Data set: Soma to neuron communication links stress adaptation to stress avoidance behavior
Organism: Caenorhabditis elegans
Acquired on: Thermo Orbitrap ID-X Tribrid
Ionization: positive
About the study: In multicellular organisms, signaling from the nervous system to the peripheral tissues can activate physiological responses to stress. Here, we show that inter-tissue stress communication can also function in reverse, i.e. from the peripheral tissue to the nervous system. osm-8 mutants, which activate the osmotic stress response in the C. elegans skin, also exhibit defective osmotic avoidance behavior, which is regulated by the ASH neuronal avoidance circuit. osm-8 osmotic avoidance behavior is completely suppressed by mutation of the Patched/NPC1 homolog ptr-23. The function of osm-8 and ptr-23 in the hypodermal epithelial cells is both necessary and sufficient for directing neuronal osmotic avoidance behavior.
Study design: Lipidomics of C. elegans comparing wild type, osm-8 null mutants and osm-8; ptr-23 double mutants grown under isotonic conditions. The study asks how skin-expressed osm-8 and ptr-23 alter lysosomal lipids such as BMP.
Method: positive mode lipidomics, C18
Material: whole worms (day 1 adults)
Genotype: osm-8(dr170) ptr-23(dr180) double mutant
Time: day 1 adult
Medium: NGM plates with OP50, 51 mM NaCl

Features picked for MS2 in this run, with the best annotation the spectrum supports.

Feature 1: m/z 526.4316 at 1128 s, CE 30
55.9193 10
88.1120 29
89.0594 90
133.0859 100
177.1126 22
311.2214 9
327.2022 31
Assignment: Composition C27H60NO8+; not identified further. Likely class: Organooxygen compounds. Confidence 0.99.

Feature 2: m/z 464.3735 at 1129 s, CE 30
74.0963 100 C4H12N+
75.9556 11
88.1121 30 C5H14N+
102.1280 12 C6H16N+
117.9850 11
150.8290 10
171.1970 11
Assignment: Composition C28H50NO4+; not identified further. Confidence 0.98.

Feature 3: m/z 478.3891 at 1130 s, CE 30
88.1120 100 C5H14N+
Assignment: Composition C29H52NO4+; not identified further. Confidence 0.97.

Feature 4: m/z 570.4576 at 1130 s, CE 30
67.9539 10
78.8866 9
88.1116 22
89.0596 100 C4H9O2+
113.1196 11
133.0857 96 C6H13O3+
148.1149 11
177.1129 17
371.2292 23
418.3965 10
Assignment: Composition C29H64NO9+; not identified further. Likely class: Organooxygen compounds. Confidence 0.97.

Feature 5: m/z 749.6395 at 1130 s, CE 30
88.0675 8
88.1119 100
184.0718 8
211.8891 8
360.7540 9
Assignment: No annotation.

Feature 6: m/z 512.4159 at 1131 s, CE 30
88.1121 27
89.0595 97 C4H9O2+
133.0859 100 C6H13O3+
144.1127 15
177.1125 20 C8H17O4+
327.2014 31 C14H31O8+
423.7513 18
Assignment: Composition C26H58NO8+; not identified further. Likely class: Organooxygen compounds. Confidence 0.99.

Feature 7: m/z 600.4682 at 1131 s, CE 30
65.9838 16
88.1124 20
89.0593 85 C4H9O2+
133.0858 100 C6H13O3+
Assignment: Composition C30H66NO10+; not identified further. Likely class: Organooxygen compounds. Confidence 0.90.

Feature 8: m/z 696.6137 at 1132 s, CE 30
81.0697 43 C6H9+
95.0852 38 C7H11+
109.1011 35 C8H13+
123.1171 51 C9H15+
397.3309 95 C24H45O4+
437.3623 100 C27H49O4+
439.3844 39
456.1042 32
465.3932 52 C29H53O4+
521.4534 67
563.5037 74 C36H67O4+
Assignment: triacylglycerol; TG 39:1; C42H78O6; [M+NH4]+. Only the total of carbons and double bonds is known.

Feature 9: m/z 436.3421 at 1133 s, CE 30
57.0698 10 C4H9+
71.0854 17 C5H11+
74.0963 7
88.1118 6
149.0231 100 C8H5O3+
167.0337 23 C8H7O4+
Assignment: Ion C26H46NO4+, likely [M+NH4]+ of C26H42O4; structure open. Likely class: Benzene and substituted derivatives. Confidence 0.97.

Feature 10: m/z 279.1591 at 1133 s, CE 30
58.0271 7
127.8857 8
149.0232 100 C8H5O3+
170.1375 7
Assignment: Composition C16H23O4+; not identified further. Likely class: Benzene and substituted derivatives. Confidence 0.97.
Candidates for C16H22O4 [M+H]+, with the chance of each: Dibutyl phthalate, CCCCOC(=O)c1ccccc1C(=O)OCCCC (0.26); Octyl hydrogen phthalate, CCCCCCCCOC(=O)c1ccccc1C(=O)O (0.05); Diisobutyl phthalate, CC(C)COC(=O)c1ccccc1C(=O)OCC(C)C (0.05); not listed (0.64)

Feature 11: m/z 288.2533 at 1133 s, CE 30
88.0756 53 C4H10NO+
106.0861 100 C4H12NO2+
159.8920 9
190.8522 8
227.2003 24 C14H27O2+ (C2H7NO lost)
288.2535 19 C16H34NO3+ precursor
Assignment: [M+H]+ of C16H33NO3: Lauryl diethanolamide, CCCCCCCCCCCC(=O)N(CCO)CCO, or an isomer much like it. Likely class: Fatty Acyls. Confidence 0.99.
Candidates for C16H33NO3 [M+H]+, with the chance of each: Lauryl diethanolamide, CCCCCCCCCCCC(=O)N(CCO)CCO (0.16); not listed (0.84)

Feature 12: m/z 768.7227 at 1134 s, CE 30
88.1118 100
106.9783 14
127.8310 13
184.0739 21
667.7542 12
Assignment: Unassigned.

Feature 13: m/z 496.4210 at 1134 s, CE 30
88.1120 28
89.0596 72
96.1080 25
133.0861 100
177.1117 28
283.1747 52 C12H27O7+
Assignment: Composition C26H58NO7+; not identified further. Confidence 0.92.

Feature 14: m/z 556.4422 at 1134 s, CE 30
88.1116 35
89.0596 98 C4H9O2+
96.9744 17
133.0855 100 C6H13O3+
177.1120 25 C8H17O4+
Assignment: Composition C28H62NO9+; not identified further. Confidence 0.97.

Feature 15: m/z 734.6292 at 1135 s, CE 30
81.0698 25 C6H9+
94.0060 18
95.0857 27 C7H11+
109.1012 46 C8H13+
121.1016 26 C9H13+
135.1174 32 C10H15+
184.0748 18
188.7833 19
191.1787 20 C14H23+
197.8948 17
209.1891 22 C14H25O+
449.3658 23
491.4108 100
Assignment: [M+NH4]+ of TG 42:3, C45H80O6 (rule-based lipid annotation).

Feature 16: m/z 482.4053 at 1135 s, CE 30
61.0390 18
88.1117 14
89.0595 100
133.0853 78
177.1125 25
283.1755 55 C12H27O7+
Assignment: Ion C25H56NO7+, likely [M+NH4]+ of C25H52O7; structure open. Likely class: Organooxygen compounds. Confidence 0.93.
Candidates for C25H52O7 [M+NH4]+, with the chance of each: CCCCCCCCCCCCCOCCOCCOCCOCCOCCOCCO (0.28); CCCCCCCCCCCC(C)OCCOCCOCCOCCOCCOCCO (in silico) (0.06); not listed (0.66)

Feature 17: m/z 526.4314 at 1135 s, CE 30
76.0837 9
89.0595 83
133.0859 100
177.1129 28
255.3024 10
327.2010 27 C14H31O8+
Assignment: Ion C27H60NO8+, likely [M+NH4]+ of C27H56O8; structure open. Likely class: Organooxygen compounds. Confidence 0.98.
Candidates for C27H56O8 [M+NH4]+, with the chance of each: CCCCCCCCCCCCCOCCOCCOCCOCCOCCOCCOCCO (0.19); CCCCCCCCCCCC(C)OCCOCCOCCOCCOCCOCCOCCO (in silico) (0.10); not listed (0.71)

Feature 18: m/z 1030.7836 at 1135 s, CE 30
310.3116 84
339.2891 55 C21H39O3+
623.5036 100 C41H67O4+
625.5228 34
683.5591 32
719.9795 30
Assignment: Composition C61H109NO9P+; not identified further. Likely class: Glycerophospholipids. Confidence 0.97.

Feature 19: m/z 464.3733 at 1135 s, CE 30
74.0963 100 C4H12N+
79.8758 13
88.1120 52 C5H14N+
107.8988 14
389.4710 15
Assignment: Composition C28H50NO4+; not identified further. Confidence 0.93.

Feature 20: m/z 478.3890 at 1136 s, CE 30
88.1120 100 C5H14N+
Assignment: Composition C29H52NO4+; not identified further. Confidence 0.97.

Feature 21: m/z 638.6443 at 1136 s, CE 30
68.9595 5
83.0854 5 C6H11+
88.1117 8 C5H14N+
95.0852 6 C7H11+
97.1014 5 C7H13+
252.2698 17
270.2793 29 C17H36NO+
288.2896 9 C17H38NO2+
339.2892 8 C21H39O3+
368.3902 19
602.6202 6
620.6335 100 C41H82NO2+ (H2O lost)
621.6371 12
Assignment: Ion C41H84NO3+, likely [M+H]+ of C41H83NO3; structure open. Likely class: Sphingolipids. Confidence 0.99.

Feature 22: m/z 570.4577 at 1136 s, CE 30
89.0597 91 C4H9O2+
102.1281 17
133.0856 100 C6H13O3+
177.1124 33 C8H17O4+
371.2241 20
385.2925 10
Assignment: Ion C29H64NO9+, likely [M+NH4]+ of C29H60O9; structure open. Likely class: Organooxygen compounds. Confidence 0.94.
Candidates for C29H60O9 [M+NH4]+, with the chance of each: CCCCCCCCCCCC(C)OCCOCCOCCOCCOCCOCCOCCOCCO (0.26); CCCCCCCCCCCCCOCCOCCOCCOCCOCCOCCOCCOCCO (0.14); CCCCCCCCCCC(CC)OCCOCCOCCOCCOCCOCCOCCOCCO (in silico) (0.04); CCCCCCC(CCCCCC)OCCOCCOCCOCCOCCOCCOCCOCCO (in silico) (0.03); not listed (0.53)

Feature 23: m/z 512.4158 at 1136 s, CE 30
83.9300 16
88.1117 20
89.0594 100 C4H9O2+
133.0861 73 C6H13O3+
177.1125 24 C8H17O4+
256.2648 20
302.1147 16
327.2028 20
452.0882 16
Assignment: Ion C26H58NO8+, likely [M+NH4]+ of C26H54O8; structure open. Likely class: Organooxygen compounds. Confidence 0.93.
Candidates for C26H54O8 [M+NH4]+, with the chance of each: Dodecylheptaglycol, CCCCCCCCCCCCOCCOCCOCCOCCOCCOCCOCCO (0.30); CCCCCCCCCCC(C)OCCOCCOCCOCCOCCOCCOCCO (in silico) (0.05); not listed (0.65)

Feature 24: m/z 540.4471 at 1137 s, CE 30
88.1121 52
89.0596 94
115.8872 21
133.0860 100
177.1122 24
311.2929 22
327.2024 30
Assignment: Composition C28H62NO8+; not identified further. Likely class: Organooxygen compounds. Confidence 0.98.

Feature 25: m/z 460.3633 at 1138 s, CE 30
86.8636 22
88.1120 100
102.1275 42
119.0857 86 C9H11+
135.0815 30
159.0653 90 C7H11O4+
201.7791 21
258.1807 24
274.7390 20
383.3154 43 C23H43O4+ (C2H7NO2 lost)
Assignment: Composition C25H50NO6+; not identified further. Confidence 0.96.

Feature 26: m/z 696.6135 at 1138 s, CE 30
83.0854 38 C6H11+
95.0854 94 C7H11+
411.3471 69 C25H47O4+
412.3485 84
437.3637 63
438.3658 100
549.4846 42
550.4965 53
Assignment: Lipid: TG 39:1 (C42H78O6, [M+NH4]+). Sum composition; the individual chains are not resolved.

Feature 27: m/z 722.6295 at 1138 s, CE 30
81.0697 16 C6H9+
95.0853 16 C7H11+
97.1005 17 C7H13+
109.1015 22 C8H13+
121.1014 14 C9H13+
123.1167 19 C9H15+
155.9217 10
387.1698 12
451.3788 17
479.4089 100 C30H55O4+
491.4091 34 C31H55O4+
Assignment: triacylglycerol; TG 41:2; C44H80O6; [M+NH4]+. Sum composition; the individual chains are not resolved.

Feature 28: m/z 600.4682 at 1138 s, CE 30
73.0928 18
88.1121 45
89.0596 100 C4H9O2+
133.0861 100 C6H13O3+
177.1136 30 C11H15NO+•
515.2022 28
Assignment: Composition C30H66NO10+; not identified further. Likely class: Organooxygen compounds. Confidence 0.90.

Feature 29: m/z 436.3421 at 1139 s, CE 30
57.0698 8 C4H9+
71.0854 15 C5H11+
74.0963 7
149.0232 100 C8H5O3+
167.0338 21 C8H7O4+
Assignment: Ion C26H46NO4+, likely [M+NH4]+ of C26H42O4; structure open. Likely class: Benzene and substituted derivatives. Confidence 0.97.
